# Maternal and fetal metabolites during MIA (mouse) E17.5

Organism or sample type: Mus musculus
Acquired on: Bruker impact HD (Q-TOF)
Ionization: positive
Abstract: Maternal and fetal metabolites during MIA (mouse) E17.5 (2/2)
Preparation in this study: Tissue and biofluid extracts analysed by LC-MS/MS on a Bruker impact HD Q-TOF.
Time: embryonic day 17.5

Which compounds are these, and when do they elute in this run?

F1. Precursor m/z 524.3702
m/z 124.998 intensité 7
m/z 184.073 intensité 100 (C5H15NO4P+)
m/z 185.074 intensité 8
m/z 341.306 intensité 8
m/z 342.305 intensité 3
m/z 522.353 intensité 3
m/z 524.372 intensité 74 (C26H55NO7P+ (precursor))
Interpretation: The ion is C26H55NO7P+. Likely class: Glycerophospholipids. RT = 5.15 min

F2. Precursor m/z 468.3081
m/z 86.096 intensité 2
m/z 104.106 intensité 16 (C5H14NO+)
m/z 125.000 intensité 5 (C2H6O4P+)
m/z 184.073 intensité 41 (C5H15NO4P+)
m/z 185.075 intensité 3
m/z 285.241 intensité 3 (C17H33O3+ (loss of C5H14NO4P))
m/z 450.296 intensité 4 (C22H45NO6P+ (loss of H2O))
m/z 468.309 intensité 100 (C22H47NO7P+ (precursor))
Interpretation: Level 3: LPC 14:0 | C22H46NO7P | [M+H]+. RT = 3.58 min

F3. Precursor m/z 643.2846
m/z 104.106 intensité 4 (C5H14NO+)
m/z 111.078 intensité 4
m/z 120.963 intensité 7
m/z 176.992 intensité 4
m/z 184.067 intensité 4
m/z 262.075 intensité 6
m/z 265.006 intensité 8
m/z 267.217 intensité 4
m/z 283.016 intensité 16
m/z 313.275 intensité 5 (C17H34FN4+)
m/z 385.276 intensité 7
m/z 396.052 intensité 4 (C18H8F2N5O4+)
m/z 463.220 intensité 12
m/z 464.229 intensité 4
m/z 475.007 intensité 4
m/z 625.264 intensité 7
m/z 640.272 intensité 4
m/z 643.288 intensité 100
Interpretation: Ion C32H41F2N6O4S+; neutral C32H40F2N6O4S, RDBE 15; structure open. RT = 4.11 min

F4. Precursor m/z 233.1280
m/z 118.067 intensité 5
m/z 130.065 intensité 11 (C9H8N+ indolylmethyl (quinolinium))
m/z 132.078 intensité 5
m/z 143.073 intensité 8
m/z 144.082 intensité 5
m/z 159.092 intensité 17
m/z 170.058 intensité 7
m/z 172.105 intensité 6
m/z 174.091 intensité 17 (C11H12NO+ (loss of C2H5NO))
m/z 216.101 intensité 100 (C13H14NO2+ (loss of NH3))
m/z 217.104 intensité 4
m/z 233.127 intensité 16 (C13H17N2O2+ (precursor))
Interpretation: Level 2: Tryptophan ethyl ester | C13H16N2O2 | [M+H]+ | c1ccc2c(CC(N)C(=O)OCC)c[nH]c2c1 Regioisomers cannot be ruled out by MS2. (Carboxylic acids and derivatives). RT = 2.15 min

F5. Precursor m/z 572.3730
m/z 81.071 intensité 5
m/z 88.038 intensité 5
m/z 98.983 intensité 5 (H4O4P+)
m/z 104.107 intensité 26 (C5H14NO+)
m/z 106.048 intensité 6
m/z 125.000 intensité 9 (C2H6O4P+)
m/z 155.006 intensité 7
m/z 173.023 intensité 7
m/z 184.073 intensité 100 (C5H15NO4P+)
m/z 185.078 intensité 7
m/z 258.109 intensité 6 (C8H21NO6P+)
m/z 315.262 intensité 5
m/z 389.308 intensité 37
m/z 390.303 intensité 8
m/z 404.369 intensité 9
m/z 554.358 intensité 7 (C30H53NO6P+ (loss of H2O))
m/z 556.302 intensité 9
m/z 572.369 intensité 94 (C30H55NO7P+ (precursor))
Interpretation: lysophosphatidylcholine; LPC 22:4; C30H54NO7P; [M+H]+. RT = 4.76 min

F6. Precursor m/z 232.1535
m/z 85.028 intensité 29 (C4H5O2+ (loss of C7H17NO2))
m/z 86.032 intensité 2
m/z 144.100 intensité 2
m/z 173.081 intensité 11 (C8H13O4+ (loss of C3H9N))
m/z 232.153 intensité 100 (C11H22NO4+ (precursor))
Interpretation: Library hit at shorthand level: CAR 4:0 | C11H21NO4 | [M+H]+. Compound class: acylcarnitine. RT = 1.67 min

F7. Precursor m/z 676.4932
m/z 97.064 intensité 10 (C6H9O+)
m/z 154.017 intensité 9
m/z 157.890 intensité 12
m/z 166.064 intensité 7 (C12H8N+)
m/z 167.105 intensité 9 (C10H15O2+)
m/z 184.073 intensité 100 (C5H15NO4P+)
m/z 185.069 intensité 16
m/z 190.901 intensité 7
m/z 263.943 intensité 8
m/z 274.177 intensité 7
m/z 308.180 intensité 7
m/z 466.294 intensité 7
m/z 525.674 intensité 7
m/z 614.047 intensité 7
m/z 633.523 intensité 9
m/z 673.496 intensité 9
m/z 674.052 intensité 7
m/z 676.490 intensité 96 (C36H71NO8P+ (precursor))
Interpretation: PC 28:1, C36H70NO8P, [M+H]+; phosphatidylcholine by its class-specific fragments. RT = 9.11 min

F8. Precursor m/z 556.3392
m/z 133.099 intensité 10
m/z 134.111 intensité 10
m/z 174.154 intensité 10
m/z 178.166 intensité 11
m/z 191.182 intensité 10
m/z 216.066 intensité 14
m/z 365.312 intensité 10
m/z 367.120 intensité 11
m/z 384.339 intensité 15
m/z 387.286 intensité 9
m/z 388.284 intensité 10 (C24H38NO3+ (loss of C5H13O4P))
m/z 415.241 intensité 11
m/z 415.321 intensité 49 (C27H43O3+ (loss of C2H8NO4P))
m/z 416.322 intensité 14
m/z 537.515 intensité 10
m/z 538.205 intensité 9
m/z 538.298 intensité 13
m/z 556.342 intensité 100 (C29H51NO7P+ (precursor))
Interpretation: Fragments are those of a lysophosphatidylethanolamine. Mass fits LPE 24:5, C29H50NO7P, as [M+H]+. RT = 5.12 min

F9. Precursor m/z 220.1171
m/z 85.064 intensité 1 (C5H9O+ (loss of C4H9NO4))
m/z 90.054 intensité 15 (C3H8NO2+ (loss of C6H10O3))
m/z 95.049 intensité 1 (C6H7O+ (loss of C3H11NO4))
m/z 98.022 intensité 2 (C4H4NO2+ (loss of C5H14O3))
m/z 103.075 intensité 1 (C5H11O2+ (piece *C(O)C(C)(C)CO))
m/z 113.057 intensité 1
m/z 116.032 intensité 2
m/z 124.076 intensité 2 (C7H10NO+ (loss of C2H8O4))
m/z 131.072 intensité 1
m/z 142.085 intensité 1 (C7H12NO2+ (loss of C2H6O3))
m/z 160.094 intensité 1
m/z 174.112 intensité 1 (C8H16NO3+ (loss of CH2O2))
m/z 184.097 intensité 6 (C9H14NO3+ (loss of 2 H2O))
m/z 202.106 intensité 12 (C9H16NO4+ (loss of H2O))
m/z 203.111 intensité 1
m/z 220.117 intensité 100 (C9H18NO5+ (precursor))
Interpretation: C9H17NO5, seen as [M+H]+. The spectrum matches pantothenic acid, CC(C)(CO)C(O)C(=O)NCCC(=O)O (MSI level 2). (Organooxygen compounds). RT = 1.67 min

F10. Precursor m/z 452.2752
m/z 134.995 intensité 5
m/z 137.131 intensité 5
m/z 173.016 intensité 5
m/z 173.085 intensité 11
m/z 198.051 intensité 6 (C5H13NO5P+)
m/z 249.018 intensité 5
m/z 309.974 intensité 6
m/z 311.257 intensité 87 (C19H35O3+ (loss of C2H8NO4P))
m/z 312.258 intensité 33
m/z 354.073 intensité 7
m/z 357.059 intensité 6
m/z 389.202 intensité 6
m/z 391.221 intensité 13 (C19H36O6P+ (loss of C2H7NO))
m/z 412.959 intensité 5
m/z 434.270 intensité 25
m/z 435.266 intensité 16
m/z 450.235 intensité 6
m/z 452.274 intensité 100 (C21H43NO7P+ (precursor))
Interpretation: lysophosphatidylethanolamine; LPE 16:1; C21H42NO7P; [M+H]+. Double-bond position and branching are not determined. RT = 3.75 min

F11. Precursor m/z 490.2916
m/z 86.096 intensité 12 (C5H12N+)
m/z 104.107 intensité 24 (C5H14NO+)
m/z 146.982 intensité 7
m/z 184.072 intensité 58
m/z 185.072 intensité 5
m/z 232.782 intensité 5
m/z 258.111 intensité 4
m/z 381.012 intensité 5
m/z 387.190 intensité 6 (C17H33NaO6P+ (loss of C5H13NO))
m/z 417.220 intensité 4
m/z 430.911 intensité 4
m/z 431.218 intensité 56
m/z 432.223 intensité 8
m/z 465.212 intensité 4
m/z 470.718 intensité 5
m/z 474.301 intensité 7
m/z 487.271 intensité 7
m/z 490.290 intensité 100 (C22H46NNaO7P+ (precursor))
Interpretation: The ion is C22H46NNaO7P+. Likely class: Glycerophospholipids. This ion alone may not settle the call. RT = 3.60 min

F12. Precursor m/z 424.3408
m/z 83.085 intensité 1 (C6H11+)
m/z 85.027 intensité 18
m/z 87.036 intensité 1
m/z 109.106 intensité 2
m/z 133.099 intensité 1
m/z 144.102 intensité 1 (C7H14NO2+)
m/z 161.130 intensité 1
m/z 165.126 intensité 1
m/z 179.144 intensité 1
m/z 179.185 intensité 1
m/z 184.082 intensité 1
m/z 193.163 intensité 1
m/z 221.190 intensité 1 (C15H25O+)
m/z 245.218 intensité 1
m/z 271.150 intensité 1
m/z 350.877 intensité 1
m/z 377.103 intensité 1
m/z 424.342 intensité 100 (C25H46NO4+ (precursor))
Interpretation: Fragments are those of a acylcarnitine. Mass fits CAR 18:2, C25H45NO4, as [M+H]+. RT = 4.46 min

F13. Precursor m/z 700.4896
m/z 183.985 intensité 4
m/z 184.073 intensité 100 (C5H15NO4P+)
m/z 185.073 intensité 4
m/z 385.198 intensité 3
m/z 490.292 intensité 3
m/z 700.496 intensité 39 (C38H71NO8P+ (precursor))
Interpretation: [M+H]+ of PC 30:3, C38H70NO8P (rule-based lipid annotation). RT = 9.04 min

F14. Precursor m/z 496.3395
m/z 86.096 intensité 1
m/z 104.106 intensité 13 (C5H14NO+)
m/z 125.000 intensité 3 (C2H6O4P+)
m/z 184.073 intensité 42 (C5H15NO4P+)
m/z 185.074 intensité 2
m/z 258.110 intensité 1
m/z 313.275 intensité 1
m/z 478.327 intensité 4 (C24H49NO6P+ (loss of H2O))
m/z 496.339 intensité 100 (C24H51NO7P+ (precursor))
Interpretation: Lipid: LPC 16:0 (C24H50NO7P, [M+H]+). RT = 4.38 min

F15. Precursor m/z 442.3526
m/z 85.028 intensité 23 (C4H5O2+)
m/z 91.053 intensité 2
m/z 123.080 intensité 3 (C8H11O+)
m/z 137.093 intensité 2
m/z 144.100 intensité 4
m/z 145.049 intensité 3 (C6H9O4+)
m/z 157.086 intensité 2 (C8H13O3+)
m/z 192.893 intensité 2
m/z 211.109 intensité 2
m/z 257.080 intensité 2
m/z 263.211 intensité 2
m/z 263.250 intensité 2
m/z 327.018 intensité 2
m/z 338.157 intensité 3
m/z 356.144 intensité 2
m/z 375.993 intensité 2
m/z 421.200 intensité 2
m/z 442.352 intensité 100 (C25H48NO5+ (precursor))
Interpretation: CAR 18:1;O, C25H47NO5, [M+H]+; acylcarnitine by its class-specific fragments. RT = 4.07 min

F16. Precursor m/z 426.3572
m/z 85.028 intensité 14 (C4H5O2+)
m/z 86.031 intensité 1
m/z 144.102 intensité 1 (C7H14NO2+)
m/z 265.249 intensité 1
m/z 367.283 intensité 3 (C22H39O4+ (loss of C3H9N))
m/z 368.284 intensité 1
m/z 426.357 intensité 100 (C25H48NO4+ (precursor))
Interpretation: Fragments are those of a acylcarnitine. Mass fits CAR 18:1, C25H47NO4, as [M+H]+. RT = 5.04 min

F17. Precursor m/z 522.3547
m/z 125.000 intensité 4
m/z 184.073 intensité 100 (C5H15NO4P+)
m/z 185.076 intensité 6
m/z 522.356 intensité 38 (C26H53NO7P+ (precursor))
Interpretation: The ion is C26H53NO7P+. Likely class: Glycerophospholipids. RT = 4.46 min

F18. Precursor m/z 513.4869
m/z 95.085 intensité 5 (C7H11+)
m/z 97.063 intensité 5
m/z 136.050 intensité 5
m/z 165.162 intensité 4
m/z 169.197 intensité 6
m/z 191.165 intensité 7
m/z 221.207 intensité 4
m/z 239.236 intensité 100 (C16H31O+)
m/z 240.236 intensité 11
m/z 242.889 intensité 4
m/z 257.247 intensité 44 (C16H33O2+)
m/z 258.245 intensité 4
m/z 275.254 intensité 21
m/z 303.954 intensité 5
m/z 334.105 intensité 5
m/z 411.201 intensité 6
m/z 470.766 intensité 5
m/z 511.289 intensité 8
Interpretation: The ion is C32H65O4+. RT = 7.72 min

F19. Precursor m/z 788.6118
m/z 184.073 intensité 100 (C5H15NO4P+)
m/z 185.080 intensité 6 (C9H13O4+)
m/z 603.545 intensité 5 (C36H76O4P+ (loss of C8H11NO4))
m/z 605.550 intensité 12
m/z 606.564 intensité 7
m/z 786.598 intensité 11
m/z 788.615 intensité 18 (C44H87NO8P+ (precursor))
Interpretation: PC 36:1, C44H86NO8P, [M+H]+; phosphatidylcholine by its class-specific fragments. RT = 8.70 min

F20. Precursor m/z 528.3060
m/z 93.076 intensité 14
m/z 100.068 intensité 10
m/z 131.038 intensité 13
m/z 159.115 intensité 12
m/z 234.969 intensité 10
m/z 279.227 intensité 10
m/z 310.833 intensité 9
m/z 314.261 intensité 10
m/z 322.935 intensité 10
m/z 340.984 intensité 9
m/z 367.854 intensité 10
m/z 387.288 intensité 44 (C25H39O3+ (loss of C2H8NO4P))
m/z 421.771 intensité 12
m/z 438.032 intensité 10
m/z 472.826 intensité 13
m/z 498.316 intensité 10
m/z 511.311 intensité 9
m/z 528.306 intensité 100 (C27H47NO7P+ (precursor))
Interpretation: lysophosphatidylethanolamine; LPE 22:5; C27H46NO7P; [M+H]+. RT = 4.25 min

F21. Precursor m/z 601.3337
m/z 155.009 intensité 8 (C3H8O5P+)
m/z 335.074 intensité 3
m/z 341.305 intensité 100 (C21H41O3+)
m/z 342.307 intensité 19
m/z 343.313 intensité 4
m/z 421.277 intensité 3
m/z 429.326 intensité 4
m/z 565.310 intensité 6 (C27H50O10P+ (loss of 2 H2O))
m/z 566.319 intensité 3
m/z 583.321 intensité 30 (C27H52O11P+ (loss of H2O))
m/z 584.323 intensité 11
Interpretation: [M+H]+ of LPI 18:0, C27H53O12P. RT = 5.43 min

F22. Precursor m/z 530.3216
m/z 133.099 intensité 10
m/z 135.112 intensité 8
m/z 177.017 intensité 5 (C9H5O4+)
m/z 213.951 intensité 5
m/z 232.912 intensité 5
m/z 271.277 intensité 5
m/z 389.304 intensité 100 (C25H41O3+ (loss of C2H8NO4P))
m/z 390.302 intensité 14
m/z 392.718 intensité 5
m/z 399.217 intensité 5
m/z 413.777 intensité 6
m/z 419.131 intensité 8
m/z 428.745 intensité 6
m/z 486.023 intensité 6
m/z 486.293 intensité 5
m/z 522.367 intensité 14
m/z 527.023 intensité 6
m/z 528.320 intensité 8
Interpretation: lysophosphatidylethanolamine; LPE 22:4; C27H48NO7P; [M+H]+. RT = 4.58 min

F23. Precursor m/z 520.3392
m/z 86.096 intensité 2
m/z 104.107 intensité 18 (C5H14NO+)
m/z 124.999 intensité 7 (C2H6O4P+)
m/z 184.073 intensité 68 (C5H15NO4P+)
m/z 185.077 intensité 4
m/z 337.273 intensité 4 (C21H37O3+ (loss of C5H14NO4P))
m/z 502.322 intensité 2
m/z 520.339 intensité 100 (C26H51NO7P+ (precursor))
Interpretation: LPC 18:2, C26H50NO7P, [M+H]+; lysophosphatidylcholine by its class-specific fragments. RT = 4.07 min

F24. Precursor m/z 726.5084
m/z 124.999 intensité 9 (C2H6O4P+)
m/z 184.072 intensité 100 (C5H15NO4P+)
m/z 726.501 intensité 30 (C40H73NO8P+ (precursor))
Interpretation: PC 32:4, C40H72NO8P, [M+H]+; phosphatidylcholine by its class-specific fragments. Sum composition; the individual chains are not resolved. RT = 9.26 min

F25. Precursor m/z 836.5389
m/z 80.055 intensité 9
m/z 88.038 intensité 9 (C3H6NO2+)
m/z 159.116 intensité 11 (C12H15+)
m/z 177.173 intensité 11
m/z 184.070 intensité 17
m/z 207.998 intensité 16
m/z 319.248 intensité 9 (C17H35O5+)
m/z 341.303 intensité 17 (C21H41O3+)
m/z 650.509 intensité 9 (C35H73NO7P+ (loss of C11H6O3))
m/z 651.530 intensité 100
m/z 652.535 intensité 39
m/z 653.546 intensité 44 (C43H73O4+ (loss of C3H6NO6P))
m/z 654.218 intensité 9
m/z 654.546 intensité 24 (C42H72NO4+ (loss of C4H7O6P))
m/z 655.566 intensité 14 (C43H75O4+ (loss of C3H4NO6P))
m/z 656.573 intensité 9
m/z 834.510 intensité 11
m/z 836.542 intensité 33 (C46H79NO10P+ (precursor))
Interpretation: phosphatidylserine; PS 40:6; C46H78NO10P; [M+H]+. RT = 8.82 min

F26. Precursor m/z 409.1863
m/z 118.065 intensité 8 (C8H8N+)
m/z 129.103 intensité 4
m/z 136.072 intensité 3
m/z 144.080 intensité 7 (C10H10N+)
m/z 146.060 intensité 31 (C9H8NO+)
m/z 159.090 intensité 6 (C10H11N2+)
m/z 187.145 intensité 5
m/z 188.070 intensité 96 (C11H10NO2+)
m/z 189.074 intensité 11
m/z 205.096 intensité 100 (C11H13N2O2+)
m/z 206.098 intensité 12
m/z 316.149 intensité 3
m/z 344.187 intensité 4
m/z 399.704 intensité 3
m/z 407.215 intensité 4
Interpretation: The ion is C22H25N4O4+. Likely class: Indoles and derivatives. RT = 1.73 min
